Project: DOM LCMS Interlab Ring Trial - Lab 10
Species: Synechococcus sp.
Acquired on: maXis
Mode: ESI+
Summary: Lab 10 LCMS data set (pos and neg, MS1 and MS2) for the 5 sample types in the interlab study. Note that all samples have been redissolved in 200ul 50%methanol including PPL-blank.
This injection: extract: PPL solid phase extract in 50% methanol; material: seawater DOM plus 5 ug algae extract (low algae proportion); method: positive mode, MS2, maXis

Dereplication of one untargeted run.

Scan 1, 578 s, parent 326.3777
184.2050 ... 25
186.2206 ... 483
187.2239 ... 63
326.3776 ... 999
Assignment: Didecyl-dimethylammonium, CCCCCCCCCC[N+](C)(C)CCCCCCCCCC or a close isomer (C22H48N, [M]+). Class: Organonitrogen compounds. Estimated probability 0.96.
Peak formulas, by exact mass: 184.2050 = C12H26N+; 186.2206 = C12H28N+; 326.3776 = precursor
Structure candidates for C22H48N [M]+, most likely first: 0.96 Didecyl-dimethylammonium, CCCCCCCCCC[N+](C)(C)CCCCCCCCCC; 0.04 something else

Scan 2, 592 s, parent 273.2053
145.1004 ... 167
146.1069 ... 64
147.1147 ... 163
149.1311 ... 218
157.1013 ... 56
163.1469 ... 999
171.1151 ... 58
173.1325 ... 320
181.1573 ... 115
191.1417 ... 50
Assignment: C15H29O4+; most likely C15H28O4 as [M+H]+. No structure assigned. Class: Fatty Acyls. Estimated probability 0.98.
Peak formulas, by exact mass: 145.1004 = C11H13+; 149.1311 = C11H17+; 157.1013 = C12H13+; 163.1469 = C12H19+; 173.1325 = C13H17+; 181.1573 = C12H21O+; 191.1417 = C13H19O+
Structure candidates for C15H28O4 [M+H]+, most likely first: 0.07 13-ethoxy-13-oxotridecanoic acid, CCOC(=O)CCCCCCCCCCCC(=O)O; 0.05 Dimethyl brassylate, COC(=O)CCCCCCCCCCCC(=O)OC; 0.88 something else

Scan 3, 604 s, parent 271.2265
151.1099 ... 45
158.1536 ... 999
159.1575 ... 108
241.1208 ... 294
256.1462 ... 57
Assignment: Unknown.

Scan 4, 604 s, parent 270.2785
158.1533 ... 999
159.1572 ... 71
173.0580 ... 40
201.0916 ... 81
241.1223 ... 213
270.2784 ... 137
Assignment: The ion is C17H36NO+. Estimated probability 0.92.
Peak formulas, by exact mass: 158.1533 = C9H20NO+; 270.2784 = precursor
